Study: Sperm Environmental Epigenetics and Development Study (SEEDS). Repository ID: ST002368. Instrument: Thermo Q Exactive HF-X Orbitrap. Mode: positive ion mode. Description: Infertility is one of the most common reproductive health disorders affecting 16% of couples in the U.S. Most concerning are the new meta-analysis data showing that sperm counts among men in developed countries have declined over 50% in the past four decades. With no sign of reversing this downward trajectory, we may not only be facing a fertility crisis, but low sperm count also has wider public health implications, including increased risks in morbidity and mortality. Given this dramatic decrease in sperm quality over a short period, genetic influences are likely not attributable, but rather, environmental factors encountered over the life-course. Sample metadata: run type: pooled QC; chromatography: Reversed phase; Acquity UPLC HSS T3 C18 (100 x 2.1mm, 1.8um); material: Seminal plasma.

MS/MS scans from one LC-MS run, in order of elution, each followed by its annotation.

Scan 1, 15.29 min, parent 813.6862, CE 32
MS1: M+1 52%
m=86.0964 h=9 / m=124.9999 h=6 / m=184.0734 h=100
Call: sphingomyelin; SM 42:2;O2; C47H93N2O6P; [M+H]+.
Annotated peaks: 86.0964 C5H12N+; 124.9999 C2H6O4P+; 184.0734 C5H15NO4P+

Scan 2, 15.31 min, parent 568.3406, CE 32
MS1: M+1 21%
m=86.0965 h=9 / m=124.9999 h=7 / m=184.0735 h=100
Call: [M+H]+ of LPC 22:6, C30H50NO7P (rule-based lipid annotation).
Annotated peaks: 86.0965 C5H12N+; 124.9999 C2H6O4P+; 184.0735 C5H15NO4P+

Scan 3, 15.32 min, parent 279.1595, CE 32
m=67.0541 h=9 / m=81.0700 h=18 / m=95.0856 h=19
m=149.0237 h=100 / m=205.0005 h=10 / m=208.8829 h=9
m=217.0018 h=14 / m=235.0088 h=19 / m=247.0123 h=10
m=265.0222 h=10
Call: The ion is C16H23O4+. Class: Benzene and substituted derivatives. (p = 0.99).
Structure candidates for C16H22O4 [M+H]+, most likely first: Dibutyl phthalate, CCCCOC(=O)c1ccccc1C(=O)OCCCC (0.10); Diisobutyl phthalate, CC(C)COC(=O)c1ccccc1C(=O)OCC(C)C (0.04); none of these (0.86)
Annotated peaks: 67.0541 C5H7+; 81.0700 C6H9+; 95.0856 C7H11+; 149.0237 C8H5O3+

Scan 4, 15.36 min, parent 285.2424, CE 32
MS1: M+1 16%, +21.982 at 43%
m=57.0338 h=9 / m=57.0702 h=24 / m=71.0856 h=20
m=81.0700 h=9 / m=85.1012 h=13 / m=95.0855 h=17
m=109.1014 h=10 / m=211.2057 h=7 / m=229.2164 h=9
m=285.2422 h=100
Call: The ion is C17H33O3+. Class: Glycerolipids. (p = 1.00).
Annotated peaks: 57.0338 C3H5O+; 57.0702 C4H9+; 71.0856 C5H11+; 81.0700 C6H9+; 85.1012 C6H13+; 95.0855 C7H11+; 109.1014 C8H13+; 211.2057 C14H27O+; 229.2164 C14H29O2+; 285.2422 C17H33O3+ (precursor)

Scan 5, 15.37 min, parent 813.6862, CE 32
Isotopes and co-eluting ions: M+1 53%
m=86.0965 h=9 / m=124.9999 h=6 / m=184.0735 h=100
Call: sphingomyelin; SM 42:2;O2; C47H93N2O6P; [M+H]+.
Annotated peaks: 86.0965 C5H12N+; 124.9999 C2H6O4P+; 184.0735 C5H15NO4P+

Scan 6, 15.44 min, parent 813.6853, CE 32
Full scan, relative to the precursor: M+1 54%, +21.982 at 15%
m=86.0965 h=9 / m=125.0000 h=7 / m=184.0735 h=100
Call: Level 3: SM 42:2;O2 | C47H93N2O6P | [M+H]+.
Annotated peaks: 86.0965 C5H12N+; 125.0000 C2H6O4P+; 184.0735 C5H15NO4P+

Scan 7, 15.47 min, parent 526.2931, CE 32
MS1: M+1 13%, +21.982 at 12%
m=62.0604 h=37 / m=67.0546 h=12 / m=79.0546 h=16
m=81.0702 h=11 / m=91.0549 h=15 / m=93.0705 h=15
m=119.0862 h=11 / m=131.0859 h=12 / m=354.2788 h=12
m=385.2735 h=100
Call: The ion is C27H45NO7P+. Class: Glycerophospholipids. (p = 1.00).
Annotated peaks: 62.0604 C2H8NO+; 67.0546 C5H7+; 79.0546 C6H7+; 81.0702 C6H9+; 91.0549 C7H7+; 93.0705 C7H9+; 119.0862 C9H11+; 131.0859 C10H11+; 354.2788 C24H36NO+; 385.2735 C25H37O3+

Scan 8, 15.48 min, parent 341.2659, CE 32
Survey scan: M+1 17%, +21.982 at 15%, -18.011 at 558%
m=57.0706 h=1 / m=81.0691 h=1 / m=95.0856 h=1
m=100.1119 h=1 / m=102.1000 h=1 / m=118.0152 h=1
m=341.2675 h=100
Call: The ion is C18H38NaO4+. May be an in-source fragment. (p = 0.91).
Annotated peaks: 57.0706 C4H9+; 81.0691 C6H9+; 95.0856 C7H11+; 341.2675 C18H38NaO4+ (precursor)

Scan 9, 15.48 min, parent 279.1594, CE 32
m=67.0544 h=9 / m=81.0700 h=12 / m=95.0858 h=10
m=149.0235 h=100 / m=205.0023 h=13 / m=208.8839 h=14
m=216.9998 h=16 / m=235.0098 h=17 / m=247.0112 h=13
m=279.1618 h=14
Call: The ion is C16H23O4+. Class: Benzene and substituted derivatives. (p = 1.00).
Structure candidates for C16H22O4 [M+H]+, most likely first: Dibutyl phthalate, CCCCOC(=O)c1ccccc1C(=O)OCCCC (0.10); Diisobutyl phthalate, CC(C)COC(=O)c1ccccc1C(=O)OCC(C)C (0.04); none of these (0.86)
Annotated peaks: 67.0544 C5H7+; 81.0700 C6H9+; 95.0858 C7H11+; 149.0235 C8H5O3+; 279.1618 C16H23O4+ (precursor)

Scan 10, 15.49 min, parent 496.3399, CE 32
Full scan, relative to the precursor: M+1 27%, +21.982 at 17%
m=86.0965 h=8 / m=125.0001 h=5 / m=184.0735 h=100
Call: The ion is C24H51NO7P+. Class: Glycerophospholipids. (p = 1.00).
Annotated peaks: 86.0965 C5H12N+; 125.0001 C2H6O4P+; 184.0735 C5H15NO4P+

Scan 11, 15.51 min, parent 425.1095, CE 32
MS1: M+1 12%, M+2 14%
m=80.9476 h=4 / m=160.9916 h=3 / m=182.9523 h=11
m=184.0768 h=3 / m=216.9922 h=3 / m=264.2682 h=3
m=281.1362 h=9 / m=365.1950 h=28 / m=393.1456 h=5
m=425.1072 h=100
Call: No annotation.

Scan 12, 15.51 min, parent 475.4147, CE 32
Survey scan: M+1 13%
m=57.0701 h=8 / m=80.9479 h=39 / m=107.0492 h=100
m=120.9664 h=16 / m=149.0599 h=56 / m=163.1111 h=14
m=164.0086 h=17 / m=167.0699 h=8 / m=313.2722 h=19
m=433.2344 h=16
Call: Likely formula C31H54O3 ([M+H]+, ion C31H55O3+). Class: Fatty Acyls. (p = 0.92).
Structure candidates for C31H54O3 [M+H]+, most likely first: octadecyl 3-(3-tert-butyl-4-hydroxyphenyl)propanoate, CCCCCCCCCCCCCCCCCCOC(=O)CCc1ccc(O)c(C(C)(C)C)c1 (0.48); none of these (0.52)
Annotated peaks: 57.0701 C4H9+; 107.0492 C7H7O+; 149.0599 C9H9O2+; 163.1111 C11H15O+; 167.0699 C9H11O3+

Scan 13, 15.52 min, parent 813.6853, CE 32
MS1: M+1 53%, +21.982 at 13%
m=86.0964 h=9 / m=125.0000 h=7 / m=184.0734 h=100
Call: Fragments are those of a sphingomyelin. Mass fits SM 42:2;O2, C47H93N2O6P, as [M+H]+.
Annotated peaks: 86.0964 C5H12N+; 125.0000 C2H6O4P+; 184.0734 C5H15NO4P+

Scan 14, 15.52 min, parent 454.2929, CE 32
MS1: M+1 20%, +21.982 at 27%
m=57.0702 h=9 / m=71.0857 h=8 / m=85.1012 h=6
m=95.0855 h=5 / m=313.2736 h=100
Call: lysophosphatidylethanolamine; LPE 16:0; C21H44NO7P; [M+H]+. The spectrum gives chain length, not branching or attachment site.
Annotated peaks: 57.0702 C4H9+; 71.0857 C5H11+; 85.1012 C6H13+; 95.0855 C7H11+; 313.2736 C19H37O3+

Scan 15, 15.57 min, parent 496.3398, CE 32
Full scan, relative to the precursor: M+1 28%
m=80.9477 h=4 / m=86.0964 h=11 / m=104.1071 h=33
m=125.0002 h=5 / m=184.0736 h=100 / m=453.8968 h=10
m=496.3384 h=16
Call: Lipid: LPC 16:0 (C24H50NO7P, [M+H]+).
Annotated peaks: 86.0964 C5H12N+; 104.1071 C5H14NO+; 125.0002 C2H6O4P+; 184.0736 C5H15NO4P+; 496.3384 C24H51NO7P+ (precursor)

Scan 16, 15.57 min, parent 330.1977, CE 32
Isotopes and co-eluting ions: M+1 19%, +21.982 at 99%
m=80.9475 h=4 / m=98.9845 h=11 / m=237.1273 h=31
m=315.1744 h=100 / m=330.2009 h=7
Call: Unassigned.

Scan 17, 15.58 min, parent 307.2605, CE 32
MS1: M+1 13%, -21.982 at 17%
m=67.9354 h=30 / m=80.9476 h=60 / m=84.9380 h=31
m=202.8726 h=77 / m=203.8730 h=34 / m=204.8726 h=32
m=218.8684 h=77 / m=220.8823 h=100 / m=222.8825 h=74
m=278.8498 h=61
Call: Unknown.

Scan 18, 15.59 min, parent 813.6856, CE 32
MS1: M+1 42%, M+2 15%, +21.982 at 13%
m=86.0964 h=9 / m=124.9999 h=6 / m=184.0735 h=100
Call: SM 42:2;O2, C47H93N2O6P, [M+H]+; sphingomyelin by its class-specific fragments.
Annotated peaks: 86.0964 C5H12N+; 124.9999 C2H6O4P+; 184.0735 C5H15NO4P+

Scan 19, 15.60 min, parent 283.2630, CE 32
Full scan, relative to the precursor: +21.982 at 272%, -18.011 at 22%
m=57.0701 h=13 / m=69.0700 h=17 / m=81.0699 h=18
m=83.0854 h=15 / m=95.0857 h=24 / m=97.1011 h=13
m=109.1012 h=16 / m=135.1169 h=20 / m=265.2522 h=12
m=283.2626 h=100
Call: The ion is C18H35O2+. (p = 1.00).
Annotated peaks: 57.0701 C4H9+; 69.0700 C5H9+; 81.0699 C6H9+; 83.0854 C6H11+; 95.0857 C7H11+; 97.1011 C7H13+; 109.1012 C8H13+; 135.1169 C10H15+; 265.2522 C18H33O+; 283.2626 C18H35O2+ (precursor)

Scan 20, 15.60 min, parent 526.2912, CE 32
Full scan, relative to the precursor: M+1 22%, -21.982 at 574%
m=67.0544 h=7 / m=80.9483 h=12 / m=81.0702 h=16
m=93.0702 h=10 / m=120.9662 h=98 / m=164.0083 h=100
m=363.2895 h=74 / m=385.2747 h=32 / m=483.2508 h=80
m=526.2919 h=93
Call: Likely formula C25H46NO7P ([M+Na]+, ion C25H46NNaO7P+). Class: Glycerophospholipids. (p = 0.97).
Annotated peaks: 67.0544 C5H7+; 81.0702 C6H9+; 93.0702 C7H9+; 164.0083 C2H8NNaO4P+; 363.2895 C23H39O3+; 526.2919 C25H46NNaO7P+ (precursor)

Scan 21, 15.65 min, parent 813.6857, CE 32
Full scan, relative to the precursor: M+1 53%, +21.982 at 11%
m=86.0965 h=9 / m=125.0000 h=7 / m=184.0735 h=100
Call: sphingomyelin; SM 42:2;O2; C47H93N2O6P; [M+H]+.
Annotated peaks: 86.0965 C5H12N+; 125.0000 C2H6O4P+; 184.0735 C5H15NO4P+

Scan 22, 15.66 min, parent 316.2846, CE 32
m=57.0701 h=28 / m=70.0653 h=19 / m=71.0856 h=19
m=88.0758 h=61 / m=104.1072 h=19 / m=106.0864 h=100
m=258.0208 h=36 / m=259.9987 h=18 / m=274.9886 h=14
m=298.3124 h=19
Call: The ion is C18H38NO3+. (p = 1.00).
Structure candidates for C18H37NO3 [M+H]+, most likely first: N,N-bis(2-hydroxyethyl)tetradecanamide, CCCCCCCCCCCCCC(=O)N(CCO)CCO (0.24); none of these (0.76)
Annotated peaks: 57.0701 C4H9+; 70.0653 C4H8N+; 71.0856 C5H11+; 88.0758 C4H10NO+; 104.1072 C5H14NO+; 106.0864 C4H12NO2+

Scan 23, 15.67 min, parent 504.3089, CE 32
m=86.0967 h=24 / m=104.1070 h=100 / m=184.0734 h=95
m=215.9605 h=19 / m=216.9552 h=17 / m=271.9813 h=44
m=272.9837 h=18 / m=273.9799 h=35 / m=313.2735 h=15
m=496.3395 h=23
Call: Tentative composition C25H47NO7P+. (p = 0.51).
Annotated peaks: 86.0967 C5H12N+; 104.1070 C5H14NO+; 184.0734 C5H15NO4P+; 313.2735 C19H37O3+

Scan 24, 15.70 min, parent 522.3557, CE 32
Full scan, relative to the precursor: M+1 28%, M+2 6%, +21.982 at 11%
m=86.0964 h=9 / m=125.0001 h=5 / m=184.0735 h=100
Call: Lipid: LPC 18:1 (C26H52NO7P, [M+H]+).
Annotated peaks: 86.0964 C5H12N+; 125.0001 C2H6O4P+; 184.0735 C5H15NO4P+

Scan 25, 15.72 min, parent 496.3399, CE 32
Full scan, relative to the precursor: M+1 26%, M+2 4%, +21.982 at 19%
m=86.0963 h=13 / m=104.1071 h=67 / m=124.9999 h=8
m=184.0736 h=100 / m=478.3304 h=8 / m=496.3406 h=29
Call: Fragments are those of a lysophosphatidylcholine. Mass fits LPC 16:0, C24H50NO7P, as [M+H]+.
Annotated peaks: 86.0963 C5H12N+; 104.1071 C5H14NO+; 124.9999 C2H6O4P+; 184.0736 C5H15NO4P+; 478.3304 C24H49NO6P+; 496.3406 C24H51NO7P+ (precursor)

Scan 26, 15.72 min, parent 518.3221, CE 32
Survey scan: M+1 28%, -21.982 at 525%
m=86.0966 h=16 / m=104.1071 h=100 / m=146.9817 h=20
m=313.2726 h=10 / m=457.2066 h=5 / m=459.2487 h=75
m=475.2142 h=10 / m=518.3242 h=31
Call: [M+Na]+ of LPC 16:0, C24H50NO7P; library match, given at the level the spectrum supports. Belongs to lysophosphatidylcholine.
Annotated peaks: 86.0966 C5H12N+; 104.1071 C5H14NO+; 146.9817 C2H5NaO4P+; 459.2487 C21H41NaO7P+; 518.3242 C24H50NNaO7P+ (precursor)

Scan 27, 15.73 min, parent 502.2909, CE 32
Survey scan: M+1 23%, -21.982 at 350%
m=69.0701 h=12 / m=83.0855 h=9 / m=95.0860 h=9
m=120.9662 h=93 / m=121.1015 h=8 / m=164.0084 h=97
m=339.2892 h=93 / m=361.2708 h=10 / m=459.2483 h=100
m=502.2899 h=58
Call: The ion is C23H46NNaO7P+. Class: Glycerophospholipids. (p = 1.00).
Annotated peaks: 69.0701 C5H9+; 83.0855 C6H11+; 95.0860 C7H11+; 121.1015 C9H13+; 164.0084 C2H8NNaO4P+; 339.2892 C21H39O3+; 361.2708 C21H38NaO3+; 459.2483 C21H41NaO7P+; 502.2899 C23H46NNaO7P+ (precursor)

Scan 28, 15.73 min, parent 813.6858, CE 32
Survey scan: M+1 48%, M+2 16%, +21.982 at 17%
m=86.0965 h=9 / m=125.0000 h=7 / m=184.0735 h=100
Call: Lipid: SM 42:2;O2 (C47H93N2O6P, [M+H]+).
Annotated peaks: 86.0965 C5H12N+; 125.0000 C2H6O4P+; 184.0735 C5H15NO4P+

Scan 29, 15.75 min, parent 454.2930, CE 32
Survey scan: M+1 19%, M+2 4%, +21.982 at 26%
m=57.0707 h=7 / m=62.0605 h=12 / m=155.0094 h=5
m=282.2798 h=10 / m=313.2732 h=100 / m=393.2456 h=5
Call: Level 3: LPE 16:0 | C21H44NO7P | [M+H]+.
Annotated peaks: 57.0707 C4H9+; 62.0605 C2H8NO+; 282.2798 C18H36NO+; 313.2732 C19H37O3+

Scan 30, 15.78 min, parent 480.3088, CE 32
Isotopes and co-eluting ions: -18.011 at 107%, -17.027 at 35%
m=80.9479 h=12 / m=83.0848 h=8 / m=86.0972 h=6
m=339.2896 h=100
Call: The ion is C23H47NO7P+. Class: Glycerophospholipids. (p = 0.99).
Annotated peaks: 83.0848 C6H11+; 86.0972 C5H12N+; 339.2896 C21H39O3+

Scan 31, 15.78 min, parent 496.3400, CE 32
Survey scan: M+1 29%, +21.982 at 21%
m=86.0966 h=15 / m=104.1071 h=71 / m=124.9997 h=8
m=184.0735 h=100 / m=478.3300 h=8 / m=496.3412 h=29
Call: lysophosphatidylcholine; LPC 16:0; C24H50NO7P; [M+H]+.
Annotated peaks: 86.0966 C5H12N+; 104.1071 C5H14NO+; 124.9997 C2H6O4P+; 184.0735 C5H15NO4P+; 478.3300 C24H49NO6P+; 496.3412 C24H51NO7P+ (precursor)

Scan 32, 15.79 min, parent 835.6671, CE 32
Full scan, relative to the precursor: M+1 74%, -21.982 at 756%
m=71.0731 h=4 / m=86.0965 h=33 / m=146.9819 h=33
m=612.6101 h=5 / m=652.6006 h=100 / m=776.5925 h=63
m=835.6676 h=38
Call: Lipid SM 42:2;O2 (C47H93N2O6P, [M+Na]+); chains and positions are not fixed. (p = 0.96).
Annotated peaks: 86.0965 C5H12N+; 146.9819 C2H5NaO4P+; 612.6101 C42H78NO+; 652.6006 C42H79NNaO2+; 776.5925 C44H84NNaO6P+; 835.6676 C47H93N2NaO6P+ (precursor)

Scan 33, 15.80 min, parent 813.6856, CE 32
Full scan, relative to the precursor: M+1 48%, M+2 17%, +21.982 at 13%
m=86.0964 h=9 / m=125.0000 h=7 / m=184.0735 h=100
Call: Level 3: SM 42:2;O2 | C47H93N2O6P | [M+H]+.
Annotated peaks: 86.0964 C5H12N+; 125.0000 C2H6O4P+; 184.0735 C5H15NO4P+

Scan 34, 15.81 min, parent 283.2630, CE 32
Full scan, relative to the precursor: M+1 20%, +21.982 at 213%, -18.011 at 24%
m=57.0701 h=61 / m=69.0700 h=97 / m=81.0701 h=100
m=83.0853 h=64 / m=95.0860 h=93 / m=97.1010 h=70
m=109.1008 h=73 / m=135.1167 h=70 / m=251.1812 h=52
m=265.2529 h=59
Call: C18H34O2, [M+H]+: FA 18:1 or an isomer (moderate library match).
Annotated peaks: 57.0701 C4H9+; 69.0700 C5H9+; 81.0701 C6H9+; 83.0853 C6H11+; 95.0860 C7H11+; 97.1010 C7H13+; 109.1008 C8H13+; 135.1167 C10H15+; 265.2529 C18H33O+

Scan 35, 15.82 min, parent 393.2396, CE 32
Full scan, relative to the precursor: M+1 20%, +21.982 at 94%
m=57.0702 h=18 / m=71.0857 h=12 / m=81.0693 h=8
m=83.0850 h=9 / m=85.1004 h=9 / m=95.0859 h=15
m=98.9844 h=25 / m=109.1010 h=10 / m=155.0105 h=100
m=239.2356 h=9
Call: The ion is C19H38O6P+. (p = 1.00).
Structure candidates for C19H37O6P [M+H]+, most likely first: CPA(16:0/0:0), CCCCCCCCCCCCCCCC(=O)OCC1COP(=O)(O)O1 (0.30); none of these (0.70)
Annotated peaks: 57.0702 C4H9+; 71.0857 C5H11+; 81.0693 C6H9+; 83.0850 C6H11+; 85.1004 C6H13+; 95.0859 C7H11+; 98.9844 H4O4P+; 109.1010 C8H13+; 155.0105 C3H8O5P+

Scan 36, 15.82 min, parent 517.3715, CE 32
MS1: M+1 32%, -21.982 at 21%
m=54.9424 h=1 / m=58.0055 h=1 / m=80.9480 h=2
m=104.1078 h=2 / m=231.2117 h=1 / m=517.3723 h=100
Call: No confident match or formula.

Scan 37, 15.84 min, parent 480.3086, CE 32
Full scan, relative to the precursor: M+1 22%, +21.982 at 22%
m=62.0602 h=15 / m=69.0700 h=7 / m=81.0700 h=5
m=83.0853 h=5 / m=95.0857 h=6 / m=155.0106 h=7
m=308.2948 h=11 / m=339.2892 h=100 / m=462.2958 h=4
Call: [M+H]+ of LPE 18:1, C23H46NO7P (rule-based lipid annotation).
Annotated peaks: 62.0602 C2H8NO+; 69.0700 C5H9+; 81.0700 C6H9+; 83.0853 C6H11+; 95.0857 C7H11+; 155.0106 C3H8O5P+; 308.2948 C20H38NO+; 339.2892 C21H39O3+

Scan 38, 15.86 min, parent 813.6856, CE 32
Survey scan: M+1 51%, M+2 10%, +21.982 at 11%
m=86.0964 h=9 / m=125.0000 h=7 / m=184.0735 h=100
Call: Fragments are those of a sphingomyelin. Mass fits SM 42:2;O2, C47H93N2O6P, as [M+H]+. Sum composition; the individual chains are not resolved.
Annotated peaks: 86.0964 C5H12N+; 125.0000 C2H6O4P+; 184.0735 C5H15NO4P+
